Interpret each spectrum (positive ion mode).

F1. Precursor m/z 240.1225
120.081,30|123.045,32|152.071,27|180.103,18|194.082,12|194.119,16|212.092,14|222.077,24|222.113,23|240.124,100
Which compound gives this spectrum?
Tentative composition C12H18NO4+. Retention time: 6.0 min.
Peak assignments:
- 240.124 C12H18NO4+ precursor
- 222.113 C12H16NO3+ (H2O lost)
- 212.092 C10H14NO4+ (C2H4 lost)
- 194.119 C11H16NO2+ (CH2O2 lost)
- 194.082 C10H12NO3+ (C2H6O lost)
- 180.103 C10H14NO2+ (C2H4O2 lost)
- 152.071 C8H10NO2+ (C4H8O2 lost)
- 123.045 C7H7O2+
- 120.081 C8H10N+

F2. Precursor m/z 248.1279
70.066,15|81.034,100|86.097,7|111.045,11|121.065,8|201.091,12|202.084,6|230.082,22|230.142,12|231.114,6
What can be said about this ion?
Composition C14H18NO3+; not identified further. Retention time: 6.5 min.
Peak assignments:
- 201.091 C13H13O2+ (CH5NO lost)
- 121.065 C8H9O+
- 111.045 C6H7O2+
- 86.097 C5H12N+
- 81.034 C5H5O+
- 70.066 C4H8N+

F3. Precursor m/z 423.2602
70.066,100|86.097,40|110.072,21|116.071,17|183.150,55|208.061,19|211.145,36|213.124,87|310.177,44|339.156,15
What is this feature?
Likely formula C21H34N4O5 ([M+H]+, ion C21H35N4O5+). Likely class: Polypeptides. Retention time: 6.5 min.
Peak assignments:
- 310.177 C15H24N3O4+
- 213.124 C10H17N2O3+
- 211.145 C11H19N2O2+
- 208.061 C10H10NO4+
- 183.150 C10H19N2O+
- 116.071 C5H10NO2+
- 110.072 C5H8N3+
- 86.097 C5H12N+
- 70.066 C4H8N+

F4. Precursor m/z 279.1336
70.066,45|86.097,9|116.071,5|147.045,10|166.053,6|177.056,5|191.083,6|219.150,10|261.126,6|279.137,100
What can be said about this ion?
Tentative composition C14H19N2O4+. Retention time: 6.7 min.
Peak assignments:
- 279.137 C14H19N2O4+ precursor
- 191.083 C10H11N2O2+ (C4H8O2 lost)
- 177.056 C10H9O3+
- 166.053 C11H6N2+•
- 147.045 C9H7O2+
- 116.071 C5H10NO2+
- 86.097 C5H12N+
- 70.066 C4H8N+

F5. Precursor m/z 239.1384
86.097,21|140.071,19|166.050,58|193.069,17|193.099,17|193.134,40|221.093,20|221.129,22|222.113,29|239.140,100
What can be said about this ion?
Tentative composition C12H19N2O3+. Retention time: 6.9 min.
Peak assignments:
- 239.140 C12H19N2O3+ precursor
- 222.113 C12H16NO3+ (NH3 lost)
- 221.129 C12H17N2O2+ (H2O lost)
- 193.134 C11H17N2O+ (CH2O2 lost)
- 193.099 C10H13N2O2+ (C2H6O lost)
- 166.050 C8H8NO3+ (C4H11N lost)
- 140.071 C7H10NO2+ (C5H9NO lost)
- 86.097 C5H12N+

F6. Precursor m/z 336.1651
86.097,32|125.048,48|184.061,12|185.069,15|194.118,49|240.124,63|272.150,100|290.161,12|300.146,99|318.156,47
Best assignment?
Likely formula C14H25NO8 ([M+H]+, ion C14H26NO8+). Likely class: Carboxylic acids and derivatives. Retention time: 6.3 min.
Peak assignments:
- 318.156 C14H24NO7+ (H2O lost)
- 300.146 C14H22NO6+ (2 H2O lost)
- 290.161 C13H24NO6+ (CH2O2 lost)
- 272.150 C13H22NO5+ (CH2O2 + H2O lost)
- 240.124 C12H18NO4+ (C2H8O4 lost)
- 194.118 C11H16NO2+
- 185.069 C8H11NO4+•
- 184.061 C8H10NO4+
- 125.048 C6H7NO2+•
- 86.097 C5H12N+

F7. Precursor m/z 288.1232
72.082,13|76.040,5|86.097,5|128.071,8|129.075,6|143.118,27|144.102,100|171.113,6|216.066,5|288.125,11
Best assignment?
Best formula C16H17NO4 as [M+H]+; not identified further. Retention time: 6.5 min.
Peak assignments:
- 288.125 C16H18NO4+ precursor
- 216.066 C12H10NO3+ (C4H8O lost)
- 128.071 C6H10NO2+
- 86.097 C5H12N+
- 76.040 C2H6NO2+
- 72.082 C4H10N+

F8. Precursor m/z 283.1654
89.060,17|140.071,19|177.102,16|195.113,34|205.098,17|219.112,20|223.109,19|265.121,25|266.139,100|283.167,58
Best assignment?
Tentative composition C14H23N2O4+. Retention time: 6.7 min.
Peak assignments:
- 283.167 C14H23N2O4+ precursor
- 266.139 C14H20NO4+ (NH3 lost)
- 223.109 C11H15N2O3+ (C3H8O lost)
- 205.098 C11H13N2O2+ (C3H10O2 lost)
- 195.113 C10H15N2O2+ (C4H8O2 lost)
- 177.102 C10H13N2O+
- 140.071 C7H10NO2+

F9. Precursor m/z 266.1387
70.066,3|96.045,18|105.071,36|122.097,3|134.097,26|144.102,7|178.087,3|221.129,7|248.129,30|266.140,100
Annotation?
Composition C14H20NO4+; not identified further. Retention time: 6.3 min.
Peak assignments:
- 266.140 C14H20NO4+ precursor
- 248.129 C14H18NO3+ (H2O lost)
- 178.087 C10H12NO2+ (C4H8O2 lost)
- 144.102 C7H14NO2+
- 134.097 C9H12N+
- 122.097 C8H12N+
- 105.071 C8H9+
- 96.045 C5H6NO+
- 70.066 C4H8N+

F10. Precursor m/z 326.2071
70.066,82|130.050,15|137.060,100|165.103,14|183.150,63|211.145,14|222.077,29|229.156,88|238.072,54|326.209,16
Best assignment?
Likely formula C16H27N3O4 ([M+H]+, ion C16H28N3O4+). Retention time: 6.8 min.
Peak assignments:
- 326.209 C16H28N3O4+ precursor
- 229.156 C11H21N2O3+ (C5H7NO lost)
- 211.145 C11H19N2O2+
- 183.150 C10H19N2O+
- 165.103 C9H13N2O+
- 137.060 C8H9O2+
- 130.050 C5H8NO3+
- 70.066 C4H8N+

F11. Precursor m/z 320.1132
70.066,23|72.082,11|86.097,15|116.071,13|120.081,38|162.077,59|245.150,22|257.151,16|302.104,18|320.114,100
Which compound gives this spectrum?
Tentative composition C16H18NO6+. Retention time: 6.3 min.
Peak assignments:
- 320.114 C16H18NO6+ precursor
- 302.104 C16H16NO5+ (H2O lost)
- 162.077 C6H12NO4+
- 120.081 C8H10N+
- 116.071 C5H10NO2+
- 86.097 C5H12N+
- 72.082 C4H10N+
- 70.066 C4H8N+

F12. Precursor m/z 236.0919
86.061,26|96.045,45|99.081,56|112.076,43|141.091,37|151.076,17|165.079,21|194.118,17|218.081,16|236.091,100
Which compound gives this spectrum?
Composition C12H14NO4+; not identified further. Retention time: 6.2 min.
Peak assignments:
- 236.091 C12H14NO4+ precursor
- 218.081 C12H12NO3+ (H2O lost)
- 165.079 C9H11NO2+•
- 151.076 C9H11O2+ (C3H3NO2 lost)
- 112.076 C6H10NO+
- 99.081 C6H11O+
- 96.045 C5H6NO+
- 86.061 C4H8NO+

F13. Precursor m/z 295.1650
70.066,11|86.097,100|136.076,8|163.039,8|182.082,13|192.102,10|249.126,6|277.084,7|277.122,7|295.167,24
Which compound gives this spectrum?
Composition C15H23N2O4+; not identified further. Likely class: Carboxylic acids and derivatives. Retention time: 6.5 min.
Peak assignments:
- 295.167 C15H23N2O4+ precursor
- 192.102 C11H14NO2+
- 182.082 C9H12NO3+
- 163.039 C9H7O3+
- 136.076 C8H10NO+
- 86.097 C5H12N+
- 70.066 C4H8N+

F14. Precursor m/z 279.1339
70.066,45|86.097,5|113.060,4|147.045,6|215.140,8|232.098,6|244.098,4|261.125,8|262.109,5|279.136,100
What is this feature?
Tentative composition C14H19N2O4+. Retention time: 6.3 min.
Peak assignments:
- 279.136 C14H19N2O4+ precursor
- 262.109 C14H16NO4+ (NH3 lost)
- 261.125 C14H17N2O3+ (H2O lost)
- 244.098 C14H14NO3+ (H2O + NH3 lost)
- 232.098 C13H14NO3+ (CH5NO lost)
- 147.045 C9H7O2+
- 113.060 C6H9O2+
- 86.097 C5H12N+
- 70.066 C4H8N+

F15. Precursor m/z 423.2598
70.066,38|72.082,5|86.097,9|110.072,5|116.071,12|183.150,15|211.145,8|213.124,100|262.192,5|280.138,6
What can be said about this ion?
Likely formula C21H34N4O5 ([M+H]+, ion C21H35N4O5+). Retention time: 6.9 min.
Peak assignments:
- 262.192 C15H24N3O+
- 213.124 C10H17N2O3+
- 211.145 C11H19N2O2+
- 183.150 C10H19N2O+
- 116.071 C5H10NO2+
- 110.072 C5H8N3+
- 86.097 C5H12N+
- 72.082 C4H10N+
- 70.066 C4H8N+

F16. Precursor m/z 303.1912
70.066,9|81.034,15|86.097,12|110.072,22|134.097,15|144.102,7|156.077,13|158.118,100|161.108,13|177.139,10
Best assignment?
Likely formula C14H26N2O5 ([M+H]+, ion C14H27N2O5+). Retention time: 6.6 min.
Peak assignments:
- 177.139 C11H17N2+
- 161.108 C10H13N2+
- 158.118 C8H16NO2+
- 144.102 C7H14NO2+
- 134.097 C9H12N+
- 86.097 C5H12N+
- 81.034 C5H5O+
- 70.066 C4H8N+

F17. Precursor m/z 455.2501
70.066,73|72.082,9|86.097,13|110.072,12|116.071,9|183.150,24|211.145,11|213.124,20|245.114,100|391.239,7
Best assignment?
Likely formula C21H34N4O7 ([M+H]+, ion C21H35N4O7+). Retention time: 6.7 min.
Peak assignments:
- 245.114 C10H17N2O5+
- 213.124 C10H17N2O3+
- 211.145 C11H19N2O2+
- 183.150 C10H19N2O+
- 116.071 C5H10NO2+
- 110.072 C5H8N3+
- 86.097 C5H12N+
- 72.082 C4H10N+
- 70.066 C4H8N+

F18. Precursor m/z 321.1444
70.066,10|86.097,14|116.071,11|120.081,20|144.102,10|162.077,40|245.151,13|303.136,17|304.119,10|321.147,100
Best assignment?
Composition C16H21N2O5+; not identified further. Retention time: 6.5 min.
Peak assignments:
- 321.147 C16H21N2O5+ precursor
- 304.119 C16H18NO5+ (NH3 lost)
- 303.136 C16H19N2O4+ (H2O lost)
- 162.077 C6H12NO4+
- 144.102 C7H14NO2+
- 120.081 C8H10N+
- 116.071 C5H10NO2+
- 86.097 C5H12N+
- 70.066 C4H8N+

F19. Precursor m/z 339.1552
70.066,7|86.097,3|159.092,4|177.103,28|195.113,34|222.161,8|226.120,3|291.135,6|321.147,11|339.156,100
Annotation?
Composition C16H23N2O6+; not identified further. Retention time: 6.4 min.
Peak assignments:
- 339.156 C16H23N2O6+ precursor
- 321.147 C16H21N2O5+ (H2O lost)
- 291.135 C15H19N2O4+ (CH4O2 lost)
- 195.113 C10H15N2O2+
- 177.103 C10H13N2O+
- 159.092 C10H11N2+
- 86.097 C5H12N+
- 70.066 C4H8N+

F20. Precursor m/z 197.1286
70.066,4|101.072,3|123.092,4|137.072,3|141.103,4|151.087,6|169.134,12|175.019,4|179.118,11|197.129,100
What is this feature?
Composition C10H17N2O2+; not identified further. Retention time: 6.6 min.
Peak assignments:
- 197.129 C10H17N2O2+ precursor
- 179.118 C10H15N2O+ (H2O lost)
- 169.134 C9H17N2O+ (CO lost)
- 151.087 C8H11N2O+ (C2H6O lost)
- 141.103 C7H13N2O+ (C3H4O lost)
- 137.072 C7H9N2O+ (C3H8O lost)
- 123.092 C7H11N2+ (C3H6O2 lost)
- 101.072 C4H9N2O+ (C6H8O lost)
- 70.066 C4H8N+

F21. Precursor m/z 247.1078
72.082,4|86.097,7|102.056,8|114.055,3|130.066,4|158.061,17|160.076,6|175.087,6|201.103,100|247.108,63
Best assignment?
Likely formula C13H14N2O3 ([M+H]+, ion C13H15N2O3+). Retention time: 6.4 min.
Peak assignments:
- 247.108 C13H15N2O3+ precursor
- 201.103 C12H13N2O+ (CH2O2 lost)
- 175.087 C10H11N2O+ (C3H4O2 lost)
- 160.076 C10H10NO+ (C3H5NO2 lost)
- 158.061 C10H8NO+ (C3H7NO2 lost)
- 130.066 C9H8N+
- 102.056 C4H8NO2+

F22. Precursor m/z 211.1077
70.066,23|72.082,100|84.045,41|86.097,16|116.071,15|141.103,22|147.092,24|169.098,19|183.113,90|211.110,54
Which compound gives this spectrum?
Composition C10H15N2O3+; not identified further. Retention time: 6.2 min.
Peak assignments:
- 211.110 C10H15N2O3+ precursor
- 183.113 C9H15N2O2+ (CO lost)
- 169.098 C8H13N2O2+ (C2H2O lost)
- 147.092 C9H11N2+ (CH2O2 + H2O lost)
- 141.103 C7H13N2O+ (C3H2O2 lost)
- 116.071 C5H10NO2+ (C5H5NO lost)
- 86.097 C5H12N+
- 84.045 C4H6NO+
- 72.082 C4H10N+
- 70.066 C4H8N+

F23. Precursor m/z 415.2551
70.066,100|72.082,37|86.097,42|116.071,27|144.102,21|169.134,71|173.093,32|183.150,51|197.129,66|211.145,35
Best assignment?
Likely formula C19H34N4O6 ([M+H]+, ion C19H35N4O6+). Likely class: Polypeptides. Retention time: 6.6 min.
Peak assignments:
- 211.145 C11H19N2O2+
- 197.129 C10H17N2O2+
- 183.150 C10H19N2O+
- 173.093 C7H13N2O3+
- 169.134 C9H17N2O+
- 144.102 C7H14NO2+
- 116.071 C5H10NO2+
- 86.097 C5H12N+
- 72.082 C4H10N+
- 70.066 C4H8N+
Candidates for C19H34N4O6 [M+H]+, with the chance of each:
- CC(C)CC(NC(=O)C1CCCN1C(=O)C(N)C(C)C)C(=O)NC(CO)C(=O)O (in silico) 8%
- CCC(C)C(NC(=O)C1CCCN1C(=O)C(N)C(C)C)C(=O)NC(CO)C(=O)O (in silico) 6%
- something else 86%

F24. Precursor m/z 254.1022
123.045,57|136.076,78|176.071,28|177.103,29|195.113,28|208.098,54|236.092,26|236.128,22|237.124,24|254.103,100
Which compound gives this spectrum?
Likely formula C12H15NO5 ([M+H]+, ion C12H16NO5+). Likely class: Carboxylic acids and derivatives. Retention time: 6.9 min.
Peak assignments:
- 254.103 C12H16NO5+ precursor
- 236.092 C12H14NO4+ (H2O lost)
- 208.098 C11H14NO3+ (CH2O2 lost)
- 176.071 C10H10NO2+ (C2H6O3 lost)
- 136.076 C8H10NO+
- 123.045 C7H7O2+

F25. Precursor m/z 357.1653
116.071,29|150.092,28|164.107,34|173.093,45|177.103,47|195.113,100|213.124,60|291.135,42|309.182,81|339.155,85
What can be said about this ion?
Composition C16H25N2O7+; not identified further. Retention time: 6.4 min.
Peak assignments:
- 339.155 C16H23N2O6+ (H2O lost)
- 291.135 C15H19N2O4+ (CH6O3 lost)
- 213.124 C10H17N2O3+
- 195.113 C10H15N2O2+
- 177.103 C10H13N2O+
- 173.093 C7H13N2O3+
- 164.107 C10H14NO+
- 150.092 C9H12NO+
- 116.071 C5H10NO2+

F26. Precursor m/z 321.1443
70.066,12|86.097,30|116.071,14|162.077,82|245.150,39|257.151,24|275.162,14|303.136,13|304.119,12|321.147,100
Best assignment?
Tentative composition C16H21N2O5+. Retention time: 6.1 min.
Peak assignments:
- 321.147 C16H21N2O5+ precursor
- 304.119 C16H18NO5+ (NH3 lost)
- 303.136 C16H19N2O4+ (H2O lost)
- 162.077 C6H12NO4+
- 116.071 C5H10NO2+
- 86.097 C5H12N+
- 70.066 C4H8N+

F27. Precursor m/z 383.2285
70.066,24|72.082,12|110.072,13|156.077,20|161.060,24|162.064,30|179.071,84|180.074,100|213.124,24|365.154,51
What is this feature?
Likely formula C18H30N4O5 ([M+H]+, ion C18H31N4O5+). Retention time: 6.2 min.
Peak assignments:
- 213.124 C10H17N2O3+
- 179.071 C10H11O3+
- 161.060 C10H9O2+
- 156.077 C6H10N3O2+
- 110.072 C5H8N3+
- 72.082 C4H10N+
- 70.066 C4H8N+

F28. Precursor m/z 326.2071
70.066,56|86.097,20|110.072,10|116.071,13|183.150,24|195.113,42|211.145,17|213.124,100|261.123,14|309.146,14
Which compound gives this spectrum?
Likely formula C16H27N3O4 ([M+H]+, ion C16H28N3O4+). Retention time: 6.0 min.
Peak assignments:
- 213.124 C10H17N2O3+
- 211.145 C11H19N2O2+
- 195.113 C10H15N2O2+
- 183.150 C10H19N2O+
- 116.071 C5H10NO2+
- 110.072 C5H8N3+
- 86.097 C5H12N+
- 70.066 C4H8N+

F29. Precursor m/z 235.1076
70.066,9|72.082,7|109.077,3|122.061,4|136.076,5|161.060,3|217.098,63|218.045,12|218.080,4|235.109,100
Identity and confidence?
Composition C12H15N2O3+; not identified further. Retention time: 6.5 min.
Peak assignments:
- 235.109 C12H15N2O3+ precursor
- 217.098 C12H13N2O2+ (H2O lost)
- 161.060 C10H9O2+ (C2H6N2O lost)
- 136.076 C8H10NO+ (C4H5NO2 lost)
- 122.061 C7H8NO+
- 109.077 C6H9N2+
- 72.082 C4H10N+
- 70.066 C4H8N+

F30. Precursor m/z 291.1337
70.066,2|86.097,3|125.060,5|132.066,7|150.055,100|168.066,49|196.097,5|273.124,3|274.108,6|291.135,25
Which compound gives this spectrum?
Composition C15H19N2O4+; not identified further. Retention time: 6.1 min.
Peak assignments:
- 291.135 C15H19N2O4+ precursor
- 274.108 C15H16NO4+ (NH3 lost)
- 196.097 C10H14NO3+ (C5H5NO lost)
- 168.066 C8H10NO3+
- 150.055 C8H8NO2+
- 132.066 C5H10NO3+
- 125.060 C7H9O2+

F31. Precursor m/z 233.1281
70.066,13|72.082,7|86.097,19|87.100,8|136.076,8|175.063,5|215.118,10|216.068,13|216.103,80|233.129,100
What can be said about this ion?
Composition C13H17N2O2+; not identified further. Retention time: 6.3 min.
Peak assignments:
- 233.129 C13H17N2O2+ precursor
- 216.103 C13H14NO2+ (NH3 lost)
- 215.118 C13H15N2O+ (H2O lost)
- 136.076 C8H10NO+ (C5H7NO lost)
- 86.097 C5H12N+
- 72.082 C4H10N+
- 70.066 C4H8N+

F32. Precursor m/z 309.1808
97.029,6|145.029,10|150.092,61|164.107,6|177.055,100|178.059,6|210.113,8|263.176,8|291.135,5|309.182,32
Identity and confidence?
Composition C16H25N2O4+; not identified further. Retention time: 6.5 min.
Peak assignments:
- 309.182 C16H25N2O4+ precursor
- 263.176 C15H23N2O2+ (CH2O2 lost)
- 210.113 C11H16NO3+ (C5H9NO lost)
- 177.055 C10H9O3+
- 164.107 C10H14NO+
- 150.092 C9H12NO+
- 145.029 C9H5O2+
- 97.029 C5H5O2+

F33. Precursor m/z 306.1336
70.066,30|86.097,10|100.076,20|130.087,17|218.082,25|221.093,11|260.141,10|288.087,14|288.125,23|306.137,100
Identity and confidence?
Unassigned. Retention time: 6.2 min.

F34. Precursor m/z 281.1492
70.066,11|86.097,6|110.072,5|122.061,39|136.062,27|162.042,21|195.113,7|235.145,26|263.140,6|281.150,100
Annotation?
Likely formula C14H20N2O4 ([M+H]+, ion C14H21N2O4+). Likely class: Carboxylic acids and derivatives. Retention time: 6.1 min.
Peak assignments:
- 281.150 C14H21N2O4+ precursor
- 263.140 C14H19N2O3+ (H2O lost)
- 235.145 C13H19N2O2+ (CH2O2 lost)
- 195.113 C10H15N2O2+ (C4H6O2 lost)
- 122.061 C7H8NO+
- 86.097 C5H12N+
- 70.066 C4H8N+

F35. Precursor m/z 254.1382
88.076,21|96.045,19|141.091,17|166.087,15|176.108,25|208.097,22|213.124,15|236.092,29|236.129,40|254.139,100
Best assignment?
Composition C13H20NO4+; not identified further. Retention time: 6.0 min.
Peak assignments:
- 254.139 C13H20NO4+ precursor
- 236.129 C13H18NO3+ (H2O lost)
- 208.097 C11H14NO3+ (C2H6O lost)
- 176.108 C11H14NO+ (C2H6O3 lost)
- 166.087 C9H12NO2+ (C4H8O2 lost)
- 141.091 C8H13O2+
- 96.045 C5H6NO+
- 88.076 C4H10NO+

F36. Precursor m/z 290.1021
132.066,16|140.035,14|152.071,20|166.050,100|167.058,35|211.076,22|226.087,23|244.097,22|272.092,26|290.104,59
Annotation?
Composition C15H16NO5+; not identified further. Retention time: 6.2 min.
Peak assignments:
- 290.104 C15H16NO5+ precursor
- 272.092 C15H14NO4+ (H2O lost)
- 244.097 C14H14NO3+ (CH2O2 lost)
- 226.087 C14H12NO2+ (CH2O2 + H2O lost)
- 211.076 C14H11O2+ (CH5NO3 lost)
- 167.058 C8H9NO3+•
- 166.050 C8H8NO3+
- 152.071 C8H10NO2+
- 140.035 C6H6NO3+
- 132.066 C5H10NO3+

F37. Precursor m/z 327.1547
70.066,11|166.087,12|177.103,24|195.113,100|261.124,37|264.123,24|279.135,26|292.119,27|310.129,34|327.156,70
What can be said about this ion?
Composition C15H23N2O6+; not identified further. Retention time: 6.0 min.
Peak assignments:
- 327.156 C15H23N2O6+ precursor
- 310.129 C15H20NO6+ (NH3 lost)
- 292.119 C15H18NO5+ (H2O + NH3 lost)
- 279.135 C14H19N2O4+ (CH4O2 lost)
- 264.123 C14H18NO4+ (CH5NO2 lost)
- 261.124 C14H17N2O3+ (CH6O3 lost)
- 195.113 C10H15N2O2+
- 177.103 C10H13N2O+
- 166.087 C9H12NO2+
- 70.066 C4H8N+

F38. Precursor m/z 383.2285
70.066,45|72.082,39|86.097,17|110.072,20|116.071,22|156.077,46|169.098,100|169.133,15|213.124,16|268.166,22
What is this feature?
Likely formula C18H30N4O5 ([M+H]+, ion C18H31N4O5+). Retention time: 6.6 min.
Peak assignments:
- 268.166 C13H22N3O3+
- 213.124 C10H17N2O3+
- 169.133 C9H17N2O+
- 169.098 C8H13N2O2+
- 156.077 C6H10N3O2+
- 116.071 C5H10NO2+
- 110.072 C5H8N3+
- 86.097 C5H12N+
- 72.082 C4H10N+
- 70.066 C4H8N+

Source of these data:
Source given for the study: cereal vinegar sediment (food)
Acquired on: Q Exactive HF-X
Material: cereal vinegar sediment
Extract: 80% methanol
Method: positive mode, HSS T3, Q Exactive HF-X
Study: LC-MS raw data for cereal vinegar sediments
Tags: cereal vinegar sediment, LC-MS
